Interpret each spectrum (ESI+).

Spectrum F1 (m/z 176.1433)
{"ms2": [[176.143, 100, "precursor"], [134.096, 12, "C9H12N+ (C3H6 lost)"], [153.936, 3], [161.120, 1], [155.120, 1], [135.045, 1], [135.926, 1], [94.065, 1, "C6H8N+ (C6H10 lost)"], [148.122, 1], [133.101, 1, "C10H13+ (C2H5N lost)"]]}
ID: The ion is C12H18N+. Confidence 1.00. RT 8.2 min.

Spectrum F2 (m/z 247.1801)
{"ms2": [[247.180, 100, "precursor"], [57.070, 17, "C4H9+ (C11H14N2O lost)"], [124.087, 10], [162.128, 8, "C11H16N+ (C4H7NO lost)"], [148.113, 6, "C10H14N+ (C5H9NO lost)"], [202.160, 5, "C14H20N+ (CH3NO lost)"], [149.022, 4], [140.862, 4]]}
ID: The ion is C15H23N2O+. Confidence 0.94. RT 8.5 min.
Chance of each structure for C15H22N2O [M+H]+: Sophocarpine, O=C1C=CCC2C3CCCN4CCCC(CN12)C34 (10%) | something else (90%)

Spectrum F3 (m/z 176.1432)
{"ms2": [[176.143, 100, "precursor"], [134.096, 11, "C9H12N+ (C3H6 lost)"], [119.085, 2, "C9H11+ (C3H7N lost)"], [121.101, 2, "C9H13+ (C3H5N lost)"], [135.044, 2], [160.112, 1, "C11H14N+ (CH4 lost)"], [107.085, 1, "C8H11+ (C4H7N lost)"], [105.069, 1, "C8H9+ (C4H9N lost)"], [153.937, 1], [121.089, 1, "C8H11N+•"], [133.101, 1, "C10H13+ (C2H5N lost)"], [135.926, 1]]}
ID: The ion is C12H18N+. Confidence 1.00. RT 7.7 min.

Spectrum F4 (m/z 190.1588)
{"ms2": [[190.159, 100, "precursor"], [148.112, 15, "C10H14N+ (C3H6 lost)"], [149.023, 9], [134.096, 4, "C9H12N+ (C4H8 lost)"], [148.087, 2], [172.086, 2], [107.060, 1], [174.129, 1, "C12H16N+ (CH4 lost)"], [108.055, 1], [146.097, 1, "C10H12N+ (C3H8 lost)"], [179.025, 1], [149.082, 1], [123.903, 1], [98.062, 1], [74.039, 1]]}
ID: The ion is C13H20N+. Confidence 1.00. RT 8.3 min.

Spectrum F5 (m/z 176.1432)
{"ms2": [[176.143, 100, "precursor"], [134.097, 11, "C9H12N+ (C3H6 lost)"], [153.937, 3], [160.112, 1, "C11H14N+ (CH4 lost)"], [146.097, 1, "C10H12N+ (C2H6 lost)"], [134.071, 1], [161.120, 1], [97.920, 1], [136.112, 1, "C9H14N+ (C3H4 lost)"]]}
ID: The ion is C12H18N+. Confidence 1.00. RT 8.4 min.

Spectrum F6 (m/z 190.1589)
{"ms2": [[190.159, 100, "precursor"], [148.112, 13, "C10H14N+ (C3H6 lost)"], [149.023, 8], [175.136, 1, "C12H17N+•"], [125.071, 1], [141.858, 1], [53.007, 1]]}
ID: The ion is C13H20N+. Confidence 1.00. RT 8.1 min.
Chance of each structure for C13H19N [M+H]+: 3,3-dimethyl-6-propan-2-yl-1,2-dihydroindole, CC(C)c1ccc2c(c1)NCC2(C)C (4%) | 2-methyl-8-propan-2-yl-1,2,3,4-tetrahydroquinoline, CC1CCc2cccc(C(C)C)c2N1 (4%) | 3,3-dimethyl-7-propan-2-yl-1,2-dihydroindole, CC(C)c1cccc2c1NCC2(C)C (4%) | something else (88%)

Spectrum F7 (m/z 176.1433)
{"ms2": [[176.143, 100, "precursor"], [134.096, 11, "C9H12N+ (C3H6 lost)"], [153.937, 1], [146.096, 1, "C10H12N+ (C2H6 lost)"], [133.100, 1], [119.085, 1, "C9H11+ (C3H7N lost)"], [135.044, 1], [135.926, 1], [121.101, 1, "C9H13+ (C3H5N lost)"], [136.099, 1], [160.112, 1, "C11H14N+ (CH4 lost)"], [67.879, 1]]}
ID: The ion is C12H18N+. Confidence 1.00. RT 8.1 min.

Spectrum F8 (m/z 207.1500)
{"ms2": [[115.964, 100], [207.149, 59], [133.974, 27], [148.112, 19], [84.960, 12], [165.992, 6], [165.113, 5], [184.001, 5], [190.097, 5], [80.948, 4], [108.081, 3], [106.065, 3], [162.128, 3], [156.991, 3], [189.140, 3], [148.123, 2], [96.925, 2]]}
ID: Unknown. RT 8.2 min.

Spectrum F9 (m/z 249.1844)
{"ms2": [[203.179, 100, "C15H23+ (CH2O2 lost)"], [133.101, 21, "C10H13+ (C6H12O2 lost)"], [147.117, 11, "C11H15+ (C5H10O2 lost)"], [204.181, 10], [119.085, 9, "C9H11+ (C7H14O2 lost)"], [121.101, 7, "C9H13+ (C7H12O2 lost)"], [95.085, 7, "C7H11+ (C9H14O2 lost)"], [161.133, 6, "C12H17+ (C4H8O2 lost)"], [181.017, 6], [68.926, 5], [76.933, 4], [60.023, 4]]}
ID: Likely formula C16H24O2 ([M+H]+, ion C16H25O2+). Confidence 0.93. RT 7.6 min.
Chance of each structure for C16H24O2 [M+H]+: CC1(C)CCCC2(C)C3CCOC(=O)C3=CCC12 (6%) | CC1=CCC2C(C)(C)CCCC23C(=O)OCCC13 (4%) | CC(C)C1CCC2(C)C(C)CC=C3C(=O)OC1C32 (3%) | something else (87%)

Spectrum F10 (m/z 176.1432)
{"ms2": [[176.143, 100, "precursor"], [134.096, 14, "C9H12N+ (C3H6 lost)"], [153.937, 2], [119.086, 1, "C9H11+ (C3H7N lost)"], [121.102, 1, "C9H13+ (C3H5N lost)"], [161.120, 1], [53.026, 1]]}
ID: The ion is C12H18N+. Confidence 1.00. RT 7.9 min.

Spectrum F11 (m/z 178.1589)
{"ms2": [[178.159, 100, "precursor"], [134.096, 8, "C9H12N+ (C3H8 lost)"], [155.975, 7], [119.049, 5], [121.101, 2, "C9H13+ (C3H7N lost)"], [120.081, 2, "C8H10N+ (C4H10 lost)"], [149.119, 2, "C10H15N+•"], [135.104, 1, "C9H13N+•"], [58.066, 1, "C3H8N+ (C9H12 lost)"], [88.022, 1], [136.113, 1, "C9H14N+ (C3H6 lost)"], [91.054, 1, "C7H7+ (C5H13N lost)"], [136.087, 1], [112.967, 1], [95.086, 1, "C7H11+ (C5H9N lost)"], [111.969, 1], [68.084, 1]]}
ID: The ion is C12H20N+. Confidence 0.96. RT 8.0 min.

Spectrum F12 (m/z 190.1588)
{"ms2": [[190.159, 100, "precursor"], [148.112, 16, "C10H14N+ (C3H6 lost)"], [149.023, 11], [133.101, 2, "C10H13+ (C3H7N lost)"], [149.082, 1], [148.086, 1], [135.020, 1], [147.116, 1, "C11H15+ (C2H5N lost)"], [174.128, 1, "C12H16N+ (CH4 lost)"], [131.138, 1], [108.055, 1], [76.909, 1]]}
ID: The ion is C13H20N+. Confidence 1.00. RT 7.9 min.

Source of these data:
Organism: Rattus
Mass spectrometer: Q Exactive
Study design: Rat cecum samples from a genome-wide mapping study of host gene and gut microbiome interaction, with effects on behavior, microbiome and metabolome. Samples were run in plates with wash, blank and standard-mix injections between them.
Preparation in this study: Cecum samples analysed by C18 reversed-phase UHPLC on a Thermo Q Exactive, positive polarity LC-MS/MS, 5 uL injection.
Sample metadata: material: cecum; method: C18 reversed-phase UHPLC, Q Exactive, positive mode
Title: SEED - Rat Cecum
